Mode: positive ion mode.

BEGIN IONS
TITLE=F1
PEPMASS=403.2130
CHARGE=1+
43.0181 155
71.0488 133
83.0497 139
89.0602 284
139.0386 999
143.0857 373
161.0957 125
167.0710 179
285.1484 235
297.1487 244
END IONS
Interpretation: Composition C23H31O6+; not identified further. It comes off at 2.6 min.
Peak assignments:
  43.0181 C2H3O+
  71.0488 C4H7O+
  83.0497 C5H7O+
  139.0386 C7H7O3+
  143.0857 C11H11+
  161.0957 C11H13O+
  167.0710 C9H11O3+
  285.1484 C18H21O3+ (loss of C5H10O3)
  297.1487 C19H21O3+ (loss of C4H10O3)

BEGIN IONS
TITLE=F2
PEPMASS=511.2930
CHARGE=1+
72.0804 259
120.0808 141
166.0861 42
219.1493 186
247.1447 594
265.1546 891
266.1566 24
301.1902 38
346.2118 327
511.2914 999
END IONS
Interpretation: Ion C28H39N4O5+, likely [M+H]+ of C28H38N4O5; structure open. It comes off at 2.5 min.
Peak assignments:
  72.0804 C4H10N+
  120.0808 C8H10N+
  166.0861 C9H12NO2+
  219.1493 C13H19N2O+
  265.1546 C14H21N2O3+
  301.1902 C18H25N2O2+
  511.2914 C28H39N4O5+ precursor
Structure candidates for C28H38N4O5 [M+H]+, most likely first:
  Bilaid A, CC(C)C(NC(=O)C(N)Cc1ccccc1)C(=O)NC(C(=O)NC(Cc1ccccc1)C(=O)O)C(C)C 0.44
  CC(C)C(N)C(=O)NC(Cc1ccccc1)C(=O)NC(C(=O)NC(Cc1ccccc1)C(=O)O)C(C)C (in silico) 0.03
  other 0.53

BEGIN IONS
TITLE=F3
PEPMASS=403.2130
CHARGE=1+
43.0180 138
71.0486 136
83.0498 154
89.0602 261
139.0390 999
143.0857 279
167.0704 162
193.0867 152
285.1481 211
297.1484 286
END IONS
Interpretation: Composition C23H31O6+; not identified further. It comes off at 2.6 min.
Peak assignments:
  43.0180 C2H3O+
  71.0486 C4H7O+
  83.0498 C5H7O+
  139.0390 C7H7O3+
  143.0857 C11H11+
  167.0704 C9H11O3+
  193.0867 C11H13O3+
  285.1481 C18H21O3+ (loss of C5H10O3)
  297.1484 C19H21O3+ (loss of C4H10O3)

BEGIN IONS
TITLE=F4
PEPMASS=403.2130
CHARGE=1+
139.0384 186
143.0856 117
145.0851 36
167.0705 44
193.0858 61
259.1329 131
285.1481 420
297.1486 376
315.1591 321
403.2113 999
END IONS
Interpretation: Composition C23H31O6+; not identified further. It comes off at 2.6 min.
Peak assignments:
  139.0384 C7H7O3+
  143.0856 C11H11+
  145.0851 C7H13O3+
  167.0705 C9H11O3+
  193.0858 C11H13O3+
  259.1329 C16H19O3+ (loss of C7H12O3)
  285.1481 C18H21O3+ (loss of C5H10O3)
  297.1486 C19H21O3+ (loss of C4H10O3)
  315.1591 C19H23O4+ (loss of C4H8O2)
  403.2113 C23H31O6+ precursor

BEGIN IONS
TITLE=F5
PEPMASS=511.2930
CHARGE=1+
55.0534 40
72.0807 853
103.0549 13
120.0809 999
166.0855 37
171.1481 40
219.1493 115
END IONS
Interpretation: Composition C28H39N4O5+; not identified further. It comes off at 2.5 min.
Peak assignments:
  72.0807 C4H10N+
  120.0809 C8H10N+
  171.1481 C9H19N2O+
  219.1493 C13H19N2O+

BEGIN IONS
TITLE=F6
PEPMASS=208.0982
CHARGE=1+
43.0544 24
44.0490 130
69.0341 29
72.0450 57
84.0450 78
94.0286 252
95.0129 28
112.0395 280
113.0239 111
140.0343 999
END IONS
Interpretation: Composition C11H14NO3+; not identified further. It comes off at 2.6 min.
Peak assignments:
  44.0490 C2H6N+ (loss of C9H8O3)
  72.0450 C3H6NO+ (loss of C8H8O2)
  84.0450 C4H6NO+ (loss of C7H8O2)
  94.0286 C5H4NO+ (loss of C6H10O2)
  112.0395 C5H6NO2+ (loss of C6H8O)
  113.0239 C5H5O3+ (loss of C6H9N)
  140.0343 C6H6NO3+ (loss of C5H8)

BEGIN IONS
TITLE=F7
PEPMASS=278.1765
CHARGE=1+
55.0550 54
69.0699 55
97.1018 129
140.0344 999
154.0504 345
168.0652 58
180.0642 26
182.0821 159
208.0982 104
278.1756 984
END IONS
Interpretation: [M+H]+ of C16H23NO3. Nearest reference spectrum 2-hydroxy-6,6a,8,10-tetramethyl-6,7,8,9,10,10a-hexahydroisochromeno[4,3-c]pyridin-1-one, C1C(C)CC(C)C2c3c(ccn(O)c3=O)OC(C)C12C; the fit is partial, so an isomer is as likely. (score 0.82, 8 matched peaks). It comes off at 2.6 min.
Peak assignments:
  140.0344 C6H6NO3+ (loss of C10H18)
  154.0504 C7H8NO3+ (loss of C9H16)
  168.0652 C8H10NO3+ (loss of C8H14)
  180.0642 C9H10NO3+ (loss of C7H14)
  182.0821 C9H12NO3+ (loss of C7H12)
  208.0982 C11H14NO3+ (loss of C5H10)
  278.1756 C16H24NO3+ precursor

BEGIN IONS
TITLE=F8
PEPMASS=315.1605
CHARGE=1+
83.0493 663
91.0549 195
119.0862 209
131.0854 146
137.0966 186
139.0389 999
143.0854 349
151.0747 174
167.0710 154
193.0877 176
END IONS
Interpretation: Composition C19H23O4+; not identified further. May be an in-source fragment. It comes off at 2.6 min.
Peak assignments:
  83.0493 C5H7O+
  91.0549 C7H7+
  119.0862 C9H11+ (loss of C10H12O4)
  131.0854 C10H11+ (loss of C9H12O4)
  137.0966 C9H13O+ (loss of C10H10O3)
  139.0389 C7H7O3+ (loss of C12H16O)
  143.0854 C11H11+ (loss of C8H12O4)
  151.0747 C9H11O2+ (loss of C10H12O2)
  167.0710 C9H11O3+ (loss of C10H12O)

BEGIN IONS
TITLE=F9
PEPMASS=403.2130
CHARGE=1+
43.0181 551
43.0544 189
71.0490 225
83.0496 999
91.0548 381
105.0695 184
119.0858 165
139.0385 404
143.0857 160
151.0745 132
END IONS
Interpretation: Composition C23H31O6+; not identified further. It comes off at 2.6 min.
Peak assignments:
  43.0181 C2H3O+
  43.0544 C3H7+
  71.0490 C4H7O+
  83.0496 C5H7O+
  91.0548 C7H7+
  105.0695 C8H9+
  119.0858 C9H11+
  139.0385 C7H7O3+
  143.0857 C11H11+
  151.0745 C9H11O2+

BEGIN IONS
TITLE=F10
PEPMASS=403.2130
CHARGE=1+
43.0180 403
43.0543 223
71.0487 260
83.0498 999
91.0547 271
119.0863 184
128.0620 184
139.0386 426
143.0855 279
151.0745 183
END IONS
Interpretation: Composition C23H31O6+; not identified further. Likely class: Pyrans. It comes off at 2.6 min.
Peak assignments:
  43.0180 C2H3O+
  43.0543 C3H7+
  71.0487 C4H7O+
  83.0498 C5H7O+
  91.0547 C7H7+
  119.0863 C9H11+
  139.0386 C7H7O3+
  143.0855 C11H11+
  151.0745 C9H11O2+

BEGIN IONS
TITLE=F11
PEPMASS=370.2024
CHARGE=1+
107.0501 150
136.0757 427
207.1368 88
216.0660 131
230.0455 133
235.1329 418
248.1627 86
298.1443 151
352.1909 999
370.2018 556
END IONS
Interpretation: Level 4: C22H28NO4+. It comes off at 2.6 min.
Peak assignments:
  107.0501 C7H7O+
  136.0757 C8H10NO+
  207.1368 C13H19O2+ (loss of C9H9NO2)
  216.0660 C12H10NO3+ (loss of C10H18O)
  230.0455 C12H8NO4+ (loss of C10H20)
  235.1329 C14H19O3+ (loss of C8H9NO)
  248.1627 C15H22NO2+ (loss of C7H6O2)
  298.1443 C18H20NO3+ (loss of C4H8O)
  352.1909 C22H26NO3+ (loss of H2O)
  370.2018 C22H28NO4+ precursor

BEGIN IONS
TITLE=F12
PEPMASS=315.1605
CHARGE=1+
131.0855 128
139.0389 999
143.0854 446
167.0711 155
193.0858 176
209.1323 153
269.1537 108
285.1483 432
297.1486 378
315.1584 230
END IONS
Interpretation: Composition C19H23O4+; not identified further. May be an in-source fragment. It comes off at 2.6 min.
Peak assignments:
  131.0855 C10H11+ (loss of C9H12O4)
  139.0389 C7H7O3+ (loss of C12H16O)
  143.0854 C11H11+ (loss of C8H12O4)
  167.0711 C9H11O3+ (loss of C10H12O)
  193.0858 C11H13O3+ (loss of C8H10O)
  209.1323 C16H17+ (loss of C3H6O4)
  269.1537 C18H21O2+ (loss of CH2O2)
  285.1483 C18H21O3+ (loss of CH2O)
  297.1486 C19H21O3+ (loss of H2O)
  315.1584 C19H23O4+ precursor

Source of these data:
Organism or sample type: Penicillium phoeniceum
Acquired on: 6545 Q-TOF LC/MS
Preparation in this study: Cultures grown 11 days at 25 C, extracted with methanol or diluted in acetonitrile, analysed by LC-MS on an Agilent 6545 Q-TOF.
Sample metadata: time: 11 days; genotype: wild type; strain: CBS 249.31; medium: CY30; extract: diluted in acetonitrile
Title: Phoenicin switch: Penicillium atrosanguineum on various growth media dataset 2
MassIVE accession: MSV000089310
